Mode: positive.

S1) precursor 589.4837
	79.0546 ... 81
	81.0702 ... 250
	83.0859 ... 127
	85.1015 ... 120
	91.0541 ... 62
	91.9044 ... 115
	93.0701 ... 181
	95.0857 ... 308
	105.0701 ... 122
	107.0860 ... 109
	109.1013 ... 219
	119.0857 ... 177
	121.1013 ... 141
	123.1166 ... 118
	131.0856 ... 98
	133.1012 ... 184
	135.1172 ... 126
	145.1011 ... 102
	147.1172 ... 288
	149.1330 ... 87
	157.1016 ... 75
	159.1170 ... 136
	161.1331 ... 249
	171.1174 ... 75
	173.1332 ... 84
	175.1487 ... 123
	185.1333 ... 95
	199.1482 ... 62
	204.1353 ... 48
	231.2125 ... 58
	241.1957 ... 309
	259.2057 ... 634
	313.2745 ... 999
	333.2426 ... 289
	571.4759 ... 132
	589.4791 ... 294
Ion formula C37H65O5+; adduct and structure open. Observed at 539 s.
Peak assignments: 79.0546: C6H7+; 81.0702: C6H9+; 83.0859: C6H11+; 85.1015: C6H13+; 91.0541: C7H7+; 93.0701: C7H9+; 95.0857: C7H11+; 105.0701: C8H9+; 107.0860: C8H11+; 109.1013: C8H13+; 119.0857: C9H11+; 121.1013: C9H13+; 123.1166: C9H15+; 131.0856: C10H11+; 133.1012: C10H13+; 135.1172: C10H15+; 145.1011: C11H13+; 147.1172: C11H15+; 149.1330: C11H17+; 157.1016: C12H13+; 159.1170: C12H15+; 161.1331: C12H17+; 171.1174: C13H15+; 173.1332: C13H17+; 175.1487: C13H19+; 185.1333: C14H17+; 199.1482: C15H19+; 241.1957: C18H25+; 259.2057: C18H27O+; 313.2745: C19H37O3+; 333.2426: C21H33O3+; 589.4791: C37H65O5+ precursor

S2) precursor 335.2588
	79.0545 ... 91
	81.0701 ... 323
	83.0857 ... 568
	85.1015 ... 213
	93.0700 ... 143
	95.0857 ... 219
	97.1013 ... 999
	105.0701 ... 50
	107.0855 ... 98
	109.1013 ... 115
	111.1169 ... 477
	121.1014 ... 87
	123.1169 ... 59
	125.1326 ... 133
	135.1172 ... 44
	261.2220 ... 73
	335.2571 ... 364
Ion formula C21H35O3+; adduct and structure open. May be an in-source fragment. Observed at 546 s.
Peak assignments: 79.0545: C6H7+; 81.0701: C6H9+; 83.0857: C6H11+; 85.1015: C6H13+; 93.0700: C7H9+; 95.0857: C7H11+; 97.1013: C7H13+; 105.0701: C8H9+; 107.0855: C8H11+; 109.1013: C8H13+; 111.1169: C8H15+; 121.1014: C9H13+; 123.1169: C9H15+; 125.1326: C9H17+; 135.1172: C10H15+; 261.2220: C18H29O+ (loss of C3H6O2); 335.2571: C21H35O3+ precursor

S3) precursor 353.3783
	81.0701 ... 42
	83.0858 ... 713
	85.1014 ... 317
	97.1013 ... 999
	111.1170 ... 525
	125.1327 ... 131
Ion formula C24H49O+; adduct and structure open. Class: Fatty Acyls. Observed at 547 s.
Peak assignments: 81.0701: C6H9+; 83.0858: C6H11+; 85.1014: C6H13+; 97.1013: C7H13+; 111.1170: C8H15+; 125.1327: C9H17+

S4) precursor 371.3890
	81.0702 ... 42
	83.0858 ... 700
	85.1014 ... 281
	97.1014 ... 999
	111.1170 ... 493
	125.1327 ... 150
C24H51O2+; most likely C24H50O2 as [M+H]+. No structure assigned. Class: Fatty Acyls. Observed at 548 s.
Possible structures for C24H50O2 [M+H]+ (probability): tetracosane-1,14-diol, CCCCCCCCCCC(O)CCCCCCCCCCCCCO (0.12); tetracosane-1,15-diol, CCCCCCCCCC(O)CCCCCCCCCCCCCCO (0.09); tetracosane-1,12-diol, CCCCCCCCCCCCC(O)CCCCCCCCCCCO (0.08); 1,24-Tetracosanediol, OCCCCCCCCCCCCCCCCCCCCCCCCO (0.05); CCCCCCCCCCCC(O)CCCCCCCCCCCCO (in silico) (0.04); other (0.62)
Peak assignments: 81.0702: C6H9+; 83.0858: C6H11+; 85.1014: C6H13+; 97.1014: C7H13+; 111.1170: C8H15+; 125.1327: C9H17+

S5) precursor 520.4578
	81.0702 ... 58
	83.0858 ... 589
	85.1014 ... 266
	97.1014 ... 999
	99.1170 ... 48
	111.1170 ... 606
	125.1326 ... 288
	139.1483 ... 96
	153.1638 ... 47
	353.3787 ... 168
C29H62NO6+; most likely C29H58O6 as [M+NH4]+. No structure assigned. Observed at 548 s.
Peak assignments: 81.0702: C6H9+; 83.0858: C6H11+; 85.1014: C6H13+; 97.1014: C7H13+; 99.1170: C7H15+; 111.1170: C8H15+; 125.1326: C9H17+; 139.1483: C10H19+; 153.1638: C11H21+; 353.3787: C24H49O+

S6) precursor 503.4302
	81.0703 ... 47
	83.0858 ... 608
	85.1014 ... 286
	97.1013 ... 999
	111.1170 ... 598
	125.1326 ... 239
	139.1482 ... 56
Ion formula C29H59O6+; adduct and structure open. Another ion of the same compound would help confirm this. Observed at 549 s.
Peak assignments: 81.0703: C6H9+; 83.0858: C6H11+; 85.1014: C6H13+; 97.1013: C7H13+; 111.1170: C8H15+; 125.1326: C9H17+; 139.1482: C10H19+

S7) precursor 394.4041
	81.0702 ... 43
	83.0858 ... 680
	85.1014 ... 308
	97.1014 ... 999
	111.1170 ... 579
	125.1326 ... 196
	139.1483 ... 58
Ion formula C26H52NO+; adduct and structure open. Observed at 551 s.
Peak assignments: 81.0702: C6H9+; 83.0858: C6H11+; 85.1014: C6H13+; 97.1014: C7H13+; 111.1170: C8H15+; 125.1326: C9H17+; 139.1483: C10H19+

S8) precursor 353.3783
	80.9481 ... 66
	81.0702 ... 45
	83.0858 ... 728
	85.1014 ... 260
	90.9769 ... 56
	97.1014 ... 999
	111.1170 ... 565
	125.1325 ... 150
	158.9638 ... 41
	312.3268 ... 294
Ion formula C24H49O+; adduct and structure open. Observed at 553 s.
Peak assignments: 81.0702: C6H9+; 83.0858: C6H11+; 85.1014: C6H13+; 97.1014: C7H13+; 111.1170: C8H15+; 125.1325: C9H17+

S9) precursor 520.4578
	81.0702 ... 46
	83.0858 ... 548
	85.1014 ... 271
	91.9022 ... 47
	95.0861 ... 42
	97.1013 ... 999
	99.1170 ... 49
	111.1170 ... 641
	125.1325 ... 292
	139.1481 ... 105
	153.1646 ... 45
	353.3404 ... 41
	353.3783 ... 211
C29H62NO6+; most likely C29H58O6 as [M+NH4]+. No structure assigned. Observed at 554 s.
Peak assignments: 81.0702: C6H9+; 83.0858: C6H11+; 85.1014: C6H13+; 95.0861: C7H11+; 97.1013: C7H13+; 99.1170: C7H15+; 111.1170: C8H15+; 125.1325: C9H17+; 139.1481: C10H19+; 153.1646: C11H21+; 353.3783: C24H49O+

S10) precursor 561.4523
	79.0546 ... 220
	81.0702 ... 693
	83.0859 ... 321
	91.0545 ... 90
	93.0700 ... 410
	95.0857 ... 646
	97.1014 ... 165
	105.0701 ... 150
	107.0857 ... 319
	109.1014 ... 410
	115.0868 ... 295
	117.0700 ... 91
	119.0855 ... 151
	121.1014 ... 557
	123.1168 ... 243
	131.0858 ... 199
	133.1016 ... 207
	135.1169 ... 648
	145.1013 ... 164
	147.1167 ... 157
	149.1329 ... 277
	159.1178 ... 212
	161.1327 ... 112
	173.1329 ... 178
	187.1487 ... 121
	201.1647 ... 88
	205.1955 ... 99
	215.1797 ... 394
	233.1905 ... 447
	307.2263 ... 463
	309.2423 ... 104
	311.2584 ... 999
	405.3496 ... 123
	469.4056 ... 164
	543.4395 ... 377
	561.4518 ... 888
Ion formula C35H61O5+; adduct and structure open. Class: Glycerolipids. Observed at 570 s.
Peak assignments: 79.0546: C6H7+; 81.0702: C6H9+; 83.0859: C6H11+; 91.0545: C7H7+; 93.0700: C7H9+; 95.0857: C7H11+; 97.1014: C7H13+; 105.0701: C8H9+; 107.0857: C8H11+; 109.1014: C8H13+; 117.0700: C9H9+; 119.0855: C9H11+; 121.1014: C9H13+; 123.1168: C9H15+; 131.0858: C10H11+; 133.1016: C10H13+; 135.1169: C10H15+; 145.1013: C11H13+; 147.1167: C11H15+; 149.1329: C11H17+; 159.1178: C12H15+; 161.1327: C12H17+; 173.1329: C13H17+; 187.1487: C14H19+; 201.1647: C15H21+; 205.1955: C15H25+; 215.1797: C16H23+; 233.1905: C16H25O+; 307.2263: C19H31O3+; 309.2423: C19H33O3+; 311.2584: C19H35O3+; 469.4056: C32H53O2+ (loss of C3H8O3); 543.4395: C35H59O4+ (loss of H2O); 561.4518: C35H61O5+ precursor

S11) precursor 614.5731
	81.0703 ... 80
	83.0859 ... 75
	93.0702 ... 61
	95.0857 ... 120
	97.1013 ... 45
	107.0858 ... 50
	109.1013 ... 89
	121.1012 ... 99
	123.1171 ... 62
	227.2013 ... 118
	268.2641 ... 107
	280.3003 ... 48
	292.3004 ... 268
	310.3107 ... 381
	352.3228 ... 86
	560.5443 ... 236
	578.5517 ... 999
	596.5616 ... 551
C37H76NO5+; most likely C37H75NO5 as [M+H]+. No structure assigned. Observed at 574 s.
Peak assignments: 81.0703: C6H9+; 83.0859: C6H11+; 93.0702: C7H9+; 95.0857: C7H11+; 97.1013: C7H13+; 107.0858: C8H11+; 109.1013: C8H13+; 121.1012: C9H13+; 123.1171: C9H15+; 227.2013: C14H27O2+; 268.2641: C17H34NO+; 280.3003: C19H38N+; 292.3004: C20H38N+; 310.3107: C20H40NO+; 578.5517: C37H72NO3+ (loss of 2 H2O); 596.5616: C37H74NO4+ (loss of H2O)

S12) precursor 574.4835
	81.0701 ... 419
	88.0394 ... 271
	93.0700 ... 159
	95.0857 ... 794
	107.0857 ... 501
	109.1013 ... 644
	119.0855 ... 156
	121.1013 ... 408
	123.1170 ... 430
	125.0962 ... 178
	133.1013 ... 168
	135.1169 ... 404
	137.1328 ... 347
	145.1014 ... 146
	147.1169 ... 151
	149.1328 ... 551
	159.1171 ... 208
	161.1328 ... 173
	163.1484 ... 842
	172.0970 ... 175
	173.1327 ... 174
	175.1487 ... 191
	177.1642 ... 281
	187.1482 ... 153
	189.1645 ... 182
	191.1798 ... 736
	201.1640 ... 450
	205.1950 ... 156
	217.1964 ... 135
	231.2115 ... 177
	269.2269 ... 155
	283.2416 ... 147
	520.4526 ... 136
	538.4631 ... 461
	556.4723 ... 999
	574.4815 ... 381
C36H64NO4+; most likely C36H63NO4 as [M+H]+. No structure assigned. Observed at 591 s.
Peak assignments: 81.0701: C6H9+; 88.0394: C3H6NO2+; 93.0700: C7H9+; 95.0857: C7H11+; 107.0857: C8H11+; 109.1013: C8H13+; 119.0855: C9H11+; 121.1013: C9H13+; 123.1170: C9H15+; 125.0962: C8H13O+; 133.1013: C10H13+; 135.1169: C10H15+; 137.1328: C10H17+; 145.1014: C11H13+; 147.1169: C11H15+; 149.1328: C11H17+; 159.1171: C12H15+; 161.1328: C12H17+; 163.1484: C12H19+; 172.0970: C8H14NO3+; 173.1327: C13H17+; 175.1487: C13H19+; 177.1642: C13H21+; 187.1482: C14H19+; 189.1645: C14H21+; 191.1798: C14H23+; 201.1640: C15H21+; 205.1950: C15H25+; 231.2115: C17H27+; 269.2269: C20H29+; 283.2416: C21H31+; 520.4526: C36H58NO+ (loss of 3 H2O); 538.4631: C36H60NO2+ (loss of 2 H2O); 556.4723: C36H62NO3+ (loss of H2O); 574.4815: C36H64NO4+ precursor

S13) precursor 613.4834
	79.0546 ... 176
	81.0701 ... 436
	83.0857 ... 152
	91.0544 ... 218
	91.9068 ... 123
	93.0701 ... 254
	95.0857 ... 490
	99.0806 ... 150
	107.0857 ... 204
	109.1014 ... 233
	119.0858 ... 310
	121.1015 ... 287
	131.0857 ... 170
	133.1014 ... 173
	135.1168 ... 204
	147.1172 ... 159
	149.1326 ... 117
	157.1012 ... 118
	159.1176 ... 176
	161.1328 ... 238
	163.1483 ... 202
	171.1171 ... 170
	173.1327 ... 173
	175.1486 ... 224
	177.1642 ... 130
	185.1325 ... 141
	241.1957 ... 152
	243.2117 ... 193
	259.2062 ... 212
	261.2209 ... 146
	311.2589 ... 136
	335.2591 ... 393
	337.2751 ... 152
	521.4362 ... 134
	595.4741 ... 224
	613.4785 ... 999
C39H64O5, [M+H]+: DG 36:6 or an isomer (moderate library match). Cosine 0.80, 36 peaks. Observed at 597 s.
Peak assignments: 79.0546: C6H7+; 81.0701: C6H9+; 83.0857: C6H11+; 91.0544: C7H7+; 93.0701: C7H9+; 95.0857: C7H11+; 99.0806: C6H11O+; 107.0857: C8H11+; 109.1014: C8H13+; 119.0858: C9H11+; 121.1015: C9H13+; 131.0857: C10H11+; 133.1014: C10H13+; 135.1168: C10H15+; 147.1172: C11H15+; 149.1326: C11H17+; 157.1012: C12H13+; 159.1176: C12H15+; 161.1328: C12H17+; 163.1483: C12H19+; 171.1171: C13H15+; 173.1327: C13H17+; 175.1486: C13H19+; 185.1325: C14H17+; 259.2062: C18H27O+; 261.2209: C18H29O+; 613.4785: C39H65O5+ precursor

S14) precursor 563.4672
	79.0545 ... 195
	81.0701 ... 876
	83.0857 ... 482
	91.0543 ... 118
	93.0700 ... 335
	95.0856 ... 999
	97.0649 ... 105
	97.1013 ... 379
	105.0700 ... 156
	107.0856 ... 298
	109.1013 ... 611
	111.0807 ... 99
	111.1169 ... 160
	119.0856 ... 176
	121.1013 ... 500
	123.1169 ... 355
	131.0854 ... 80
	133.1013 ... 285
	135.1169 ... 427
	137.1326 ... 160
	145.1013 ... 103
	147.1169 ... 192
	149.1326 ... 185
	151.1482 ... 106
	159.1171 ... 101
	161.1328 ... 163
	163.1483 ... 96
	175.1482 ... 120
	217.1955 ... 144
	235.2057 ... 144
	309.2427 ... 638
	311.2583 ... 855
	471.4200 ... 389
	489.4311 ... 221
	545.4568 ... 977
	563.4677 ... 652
Ion formula C35H63O5+; adduct and structure open. Class: Glycerolipids. Observed at 597 s.
Peak assignments: 79.0545: C6H7+; 81.0701: C6H9+; 83.0857: C6H11+; 91.0543: C7H7+; 93.0700: C7H9+; 95.0856: C7H11+; 97.0649: C6H9O+; 97.1013: C7H13+; 105.0700: C8H9+; 107.0856: C8H11+; 109.1013: C8H13+; 111.0807: C7H11O+; 111.1169: C8H15+; 119.0856: C9H11+; 121.1013: C9H13+; 123.1169: C9H15+; 131.0854: C10H11+; 133.1013: C10H13+; 135.1169: C10H15+; 137.1326: C10H17+; 145.1013: C11H13+; 147.1169: C11H15+; 149.1326: C11H17+; 151.1482: C11H19+; 159.1171: C12H15+; 161.1328: C12H17+; 163.1483: C12H19+; 175.1482: C13H19+; 217.1955: C16H25+; 235.2057: C16H27O+; 309.2427: C19H33O3+; 311.2583: C19H35O3+; 471.4200: C32H55O2+ (loss of C3H8O3); 489.4311: C32H57O3+ (loss of C3H6O2); 545.4568: C35H61O4+ (loss of H2O); 563.4677: C35H63O5+ precursor

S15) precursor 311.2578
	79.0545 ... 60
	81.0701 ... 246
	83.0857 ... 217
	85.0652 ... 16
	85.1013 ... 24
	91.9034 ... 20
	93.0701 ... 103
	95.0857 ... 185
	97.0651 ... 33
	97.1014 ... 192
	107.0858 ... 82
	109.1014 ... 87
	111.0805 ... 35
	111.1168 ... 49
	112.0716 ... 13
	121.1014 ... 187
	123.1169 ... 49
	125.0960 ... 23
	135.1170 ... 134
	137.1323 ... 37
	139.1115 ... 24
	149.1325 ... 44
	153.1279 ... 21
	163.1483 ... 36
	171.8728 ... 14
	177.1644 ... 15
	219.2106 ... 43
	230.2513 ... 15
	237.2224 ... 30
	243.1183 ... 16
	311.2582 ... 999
Ion formula C19H35O3+; adduct and structure open. Observed at 612 s.
Peak assignments: 79.0545: C6H7+; 81.0701: C6H9+; 83.0857: C6H11+; 85.0652: C5H9O+; 85.1013: C6H13+; 93.0701: C7H9+; 95.0857: C7H11+; 97.0651: C6H9O+; 97.1014: C7H13+; 107.0858: C8H11+; 109.1014: C8H13+; 111.0805: C7H11O+; 111.1168: C8H15+; 121.1014: C9H13+; 123.1169: C9H15+; 125.0960: C8H13O+; 135.1170: C10H15+; 137.1323: C10H17+; 139.1115: C9H15O+; 149.1325: C11H17+; 153.1279: C10H17O+; 163.1483: C12H19+; 177.1644: C13H21+; 219.2106: C16H27+ (loss of C3H8O3); 237.2224: C16H29O+ (loss of C3H6O2); 311.2582: C19H35O3+ precursor

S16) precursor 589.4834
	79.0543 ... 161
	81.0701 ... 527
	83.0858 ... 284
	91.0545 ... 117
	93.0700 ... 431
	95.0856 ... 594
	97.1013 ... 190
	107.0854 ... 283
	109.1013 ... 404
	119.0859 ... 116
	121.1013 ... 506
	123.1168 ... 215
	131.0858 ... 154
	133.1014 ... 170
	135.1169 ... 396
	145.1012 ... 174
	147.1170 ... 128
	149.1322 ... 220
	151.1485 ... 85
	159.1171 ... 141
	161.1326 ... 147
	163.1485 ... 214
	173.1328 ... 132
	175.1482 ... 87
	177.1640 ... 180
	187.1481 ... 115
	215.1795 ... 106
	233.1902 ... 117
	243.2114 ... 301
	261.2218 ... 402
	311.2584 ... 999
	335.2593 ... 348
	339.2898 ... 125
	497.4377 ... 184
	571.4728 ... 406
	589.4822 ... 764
Ion formula C37H65O5+; adduct and structure open. Observed at 613 s.
Peak assignments: 79.0543: C6H7+; 81.0701: C6H9+; 83.0858: C6H11+; 91.0545: C7H7+; 93.0700: C7H9+; 95.0856: C7H11+; 97.1013: C7H13+; 107.0854: C8H11+; 109.1013: C8H13+; 119.0859: C9H11+; 121.1013: C9H13+; 123.1168: C9H15+; 131.0858: C10H11+; 133.1014: C10H13+; 135.1169: C10H15+; 145.1012: C11H13+; 147.1170: C11H15+; 149.1322: C11H17+; 151.1485: C11H19+; 159.1171: C12H15+; 161.1326: C12H17+; 163.1485: C12H19+; 173.1328: C13H17+; 175.1482: C13H19+; 177.1640: C13H21+; 187.1481: C14H19+; 215.1795: C16H23+; 233.1902: C16H25O+; 243.2114: C18H27+; 261.2218: C18H29O+; 311.2584: C19H35O3+; 335.2593: C21H35O3+; 339.2898: C21H39O3+; 497.4377: C34H57O2+ (loss of C3H8O3); 571.4728: C37H63O4+ (loss of H2O); 589.4822: C37H65O5+ precursor

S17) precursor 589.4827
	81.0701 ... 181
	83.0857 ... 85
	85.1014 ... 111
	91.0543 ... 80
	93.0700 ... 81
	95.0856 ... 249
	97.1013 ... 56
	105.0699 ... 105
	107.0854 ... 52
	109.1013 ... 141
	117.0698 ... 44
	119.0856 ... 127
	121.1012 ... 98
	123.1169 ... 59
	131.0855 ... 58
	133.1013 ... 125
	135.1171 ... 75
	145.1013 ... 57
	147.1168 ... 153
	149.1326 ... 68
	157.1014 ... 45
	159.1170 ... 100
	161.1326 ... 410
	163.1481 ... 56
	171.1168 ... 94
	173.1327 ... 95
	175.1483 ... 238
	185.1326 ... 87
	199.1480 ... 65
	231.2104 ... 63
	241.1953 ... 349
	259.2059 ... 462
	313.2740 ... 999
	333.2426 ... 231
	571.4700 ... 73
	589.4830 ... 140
C37H65O5+; most likely C37H64O5 as [M+H]+. No structure assigned. Observed at 619 s.
Peak assignments: 81.0701: C6H9+; 83.0857: C6H11+; 85.1014: C6H13+; 91.0543: C7H7+; 93.0700: C7H9+; 95.0856: C7H11+; 97.1013: C7H13+; 105.0699: C8H9+; 107.0854: C8H11+; 109.1013: C8H13+; 117.0698: C9H9+; 119.0856: C9H11+; 121.1012: C9H13+; 123.1169: C9H15+; 131.0855: C10H11+; 133.1013: C10H13+; 135.1171: C10H15+; 145.1013: C11H13+; 147.1168: C11H15+; 149.1326: C11H17+; 157.1014: C12H13+; 159.1170: C12H15+; 161.1326: C12H17+; 163.1481: C12H19+; 171.1168: C13H15+; 173.1327: C13H17+; 175.1483: C13H19+; 185.1326: C14H17+; 199.1480: C15H19+; 231.2104: C17H27+; 241.1953: C18H25+; 259.2059: C18H27O+; 313.2740: C19H37O3+; 333.2426: C21H33O3+; 589.4830: C37H65O5+ precursor

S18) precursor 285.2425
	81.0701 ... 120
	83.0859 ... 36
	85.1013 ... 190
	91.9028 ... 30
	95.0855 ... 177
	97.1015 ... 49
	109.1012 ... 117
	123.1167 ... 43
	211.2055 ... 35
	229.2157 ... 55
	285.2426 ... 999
Ion formula C17H33O3+; adduct and structure open. Observed at 632 s.
Peak assignments: 81.0701: C6H9+; 83.0859: C6H11+; 85.1013: C6H13+; 95.0855: C7H11+; 97.1015: C7H13+; 109.1012: C8H13+; 123.1167: C9H15+; 211.2055: C14H27O+ (loss of C3H6O2); 229.2157: C14H29O2+ (loss of C3H4O); 285.2426: C17H33O3+ precursor

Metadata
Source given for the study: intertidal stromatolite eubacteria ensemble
Acquired on: Q Exactive
Preparation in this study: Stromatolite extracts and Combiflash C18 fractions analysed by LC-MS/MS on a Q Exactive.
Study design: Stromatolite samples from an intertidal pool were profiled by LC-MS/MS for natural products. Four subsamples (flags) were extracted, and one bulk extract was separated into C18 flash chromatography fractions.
Setting: intertidal pool
Title: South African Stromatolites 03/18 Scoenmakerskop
